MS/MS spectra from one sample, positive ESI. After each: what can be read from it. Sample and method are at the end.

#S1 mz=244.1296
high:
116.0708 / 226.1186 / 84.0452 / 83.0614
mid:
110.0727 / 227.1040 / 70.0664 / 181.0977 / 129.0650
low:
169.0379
Ion formula C10H18N3O4+; adduct and structure open. tR 20 s.

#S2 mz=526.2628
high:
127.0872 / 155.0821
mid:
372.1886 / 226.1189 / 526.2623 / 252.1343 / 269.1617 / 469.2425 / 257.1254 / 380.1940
Assigned ions: 155.0821 C7H11N2O2+, 127.0872 C6H11N2O+. C22H36N7O8+; most likely C22H35N7O8 as [M+H]+. No structure assigned. tR 32 s.
Ranked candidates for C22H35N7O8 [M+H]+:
  0.23 NCC(=O)N1CCCC1C(=O)N1CCCC1C(=O)NC(CCC(N)=O)C(=O)NC(CCC(N)=O)C(=O)O (in silico)
  0.77 none of these

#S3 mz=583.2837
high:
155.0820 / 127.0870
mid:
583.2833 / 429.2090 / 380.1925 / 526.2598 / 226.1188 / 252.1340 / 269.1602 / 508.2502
Peaks explained: 226.1188 C10H16N3O3+, 155.0820 C7H11N2O2+, 127.0870 C6H11N2O+. C24H39N8O9+; most likely C24H38N8O9 as [M+H]+. No structure assigned. Likely class: Polypeptides. tR 34 s.
Ranked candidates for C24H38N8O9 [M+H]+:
  0.17 NCC(=O)N1CCCC1C(=O)N1CCCC1C(=O)NC(CCC(N)=O)C(=O)NC(CCC(N)=O)C(=O)NCC(=O)O (in silico)
  0.83 none of these

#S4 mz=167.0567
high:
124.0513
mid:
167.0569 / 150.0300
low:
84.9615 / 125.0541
C6H7N4O2+; most likely C6H6N4O2 as [M+H]+. No structure assigned. tR 38 s.
Ranked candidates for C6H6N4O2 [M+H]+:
  0.12 7-methylxanthine, Cn1cnc2nc(O)nc(O)c21
  0.05 Cn1c(O)nc(O)c2ncnc1-2 (in silico)
  0.83 none of these

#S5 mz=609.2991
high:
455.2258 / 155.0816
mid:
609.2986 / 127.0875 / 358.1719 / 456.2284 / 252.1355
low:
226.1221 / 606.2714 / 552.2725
C26H41N8O9+; most likely C26H40N8O9 as [M+H]+. No structure assigned. tR 39 s.
Ranked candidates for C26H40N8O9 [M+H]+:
  0.20 NCC(=O)N1CCCC1C(=O)N1CCCC1C(=O)N1CCCC1C(=O)NC(CCC(N)=O)C(=O)NCC(=O)NCC(=O)O (in silico)
  0.80 none of these

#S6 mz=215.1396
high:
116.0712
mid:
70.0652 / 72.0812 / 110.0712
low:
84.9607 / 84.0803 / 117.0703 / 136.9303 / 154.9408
Peaks explained: 117.0703 C9H9+, 116.0712 C5H10NO2+, 84.0803 C5H10N+, 72.0812 C4H10N+, 70.0652 C4H8N+. Formula C10H18N2O3, ion [M+H]+. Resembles Valylproline (CC(C)C(N)C(=O)N1CCCC1C(=O)O) but not peak for peak; possibly an isomer. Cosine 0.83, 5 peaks. tR 41 s.

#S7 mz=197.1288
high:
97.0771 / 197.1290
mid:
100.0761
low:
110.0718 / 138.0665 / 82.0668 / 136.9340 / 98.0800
Ion formula C10H17N2O2+; adduct and structure open. tR 58 s.

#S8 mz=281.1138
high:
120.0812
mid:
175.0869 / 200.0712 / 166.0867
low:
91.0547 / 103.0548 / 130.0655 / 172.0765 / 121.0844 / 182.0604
Peaks explained: 200.0712 C12H10NO2+, 175.0869 C10H11N2O+, 120.0812 C8H10N+. C13H16N2O5, seen as [M+H]+. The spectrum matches Asp-Phe, NC(CC(=O)O)C(=O)NC(Cc1ccccc1)C(=O)O (MSI level 2). tR 95 s.

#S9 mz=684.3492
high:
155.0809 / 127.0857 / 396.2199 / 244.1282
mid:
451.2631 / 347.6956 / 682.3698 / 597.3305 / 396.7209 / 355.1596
Formula C38H43F2N7O3 ([M+H]+), rings plus double bonds: 20. No structure assigned. tR 187 s.

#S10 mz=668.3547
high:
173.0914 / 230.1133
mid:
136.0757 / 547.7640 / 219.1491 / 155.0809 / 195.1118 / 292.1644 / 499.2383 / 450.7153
Ion C38H44F2N7O2+; neutral C38H43F2N7O2, RDBE 20; structure open. tR 221 s.

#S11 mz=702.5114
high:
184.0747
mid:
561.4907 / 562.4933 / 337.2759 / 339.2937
Assigned ions: 561.4907 C36H65O4+, 184.0747 C5H15NO4P+. Ion formula C38H73NO8P+; adduct and structure open. Likely class: Glycerophospholipids. tR 523 s.

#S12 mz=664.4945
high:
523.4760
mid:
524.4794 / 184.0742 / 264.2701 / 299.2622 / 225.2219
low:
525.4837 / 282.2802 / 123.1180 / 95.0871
Ion formula C35H71NO8P+; adduct and structure open. Likely class: Glycerophospholipids. tR 524 s.

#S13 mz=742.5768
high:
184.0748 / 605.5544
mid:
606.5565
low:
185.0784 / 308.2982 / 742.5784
ether phosphatidylcholine; PC O-34:3; C42H80NO7P; [M+H]+. Only the total of carbons and double bonds is known. tR 535 s.

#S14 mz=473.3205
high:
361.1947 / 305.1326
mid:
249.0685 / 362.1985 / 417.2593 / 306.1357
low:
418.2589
C29H46O3P+; most likely C29H45O3P as [M+H]+. No structure assigned. tR 550 s.
Ranked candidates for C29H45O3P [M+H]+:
  0.25 CC(C)(C)c1ccc(OP(C)(=O)Oc2ccc(C(C)(C)C)cc2C(C)(C)C)c(C(C)(C)C)c1
  0.14 bis(2,4-ditert-butylphenyl) methyl phosphite, COP(Oc1ccc(C(C)(C)C)cc1C(C)(C)C)Oc1ccc(C(C)(C)C)cc1C(C)(C)C
  0.11 Cc1cc(C(C)(C)C)c(OP(O)Oc2ccc(C(C)(C)C)cc2C(C)(C)C)c(C(C)(C)C)c1
  0.50 none of these

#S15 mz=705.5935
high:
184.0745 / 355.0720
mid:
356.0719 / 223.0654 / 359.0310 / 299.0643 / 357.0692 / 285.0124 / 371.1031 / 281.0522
Fragments are those of a sphingomyelin. Mass fits SM 34:0;O2, C39H81N2O6P, as [M+H]+. tR 564 s.

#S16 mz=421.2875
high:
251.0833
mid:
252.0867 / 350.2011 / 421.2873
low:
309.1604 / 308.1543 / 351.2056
C27H37N2O2+; most likely C27H36N2O2 as [M+H]+. No structure assigned. Likely class: Anthracenes. tR 574 s.
Ranked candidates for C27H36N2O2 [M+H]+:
  0.10 1-(2-ethylhexylamino)-4-(pentylamino)anthracene-9,10-dione, CCCCCNc1ccc(NCC(CC)CCCC)c2c1C(=O)c1ccccc1C2=O
  0.09 CCCCCCCCNc1ccc(NCCCCC)c2c1C(=O)c1ccccc1C2=O (in silico)
  0.09 CCCCC(CC)CNc1ccc(NCCC(C)C)c2c1C(=O)c1ccccc1C2=O
  0.72 none of these

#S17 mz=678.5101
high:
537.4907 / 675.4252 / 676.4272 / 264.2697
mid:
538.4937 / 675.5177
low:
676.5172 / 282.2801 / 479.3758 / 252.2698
PE 31:0, C36H72NO8P, [M+H]+; phosphatidylethanolamine by its class-specific fragments. Sum composition; the individual chains are not resolved. tR 587 s.

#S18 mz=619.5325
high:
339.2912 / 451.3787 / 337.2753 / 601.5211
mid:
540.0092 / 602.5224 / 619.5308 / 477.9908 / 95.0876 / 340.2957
C39H71O5+; most likely C39H70O5 as [M+H]+. No structure assigned. tR 599 s.

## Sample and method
Organism or sample type: Homo sapiens
Instrument: maXis
Study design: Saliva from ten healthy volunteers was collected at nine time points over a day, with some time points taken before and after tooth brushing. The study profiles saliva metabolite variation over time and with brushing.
This injection: material: saliva; extract: methanol; time: time point 7
Title: SEED - Saliva Metabolomics
Accession: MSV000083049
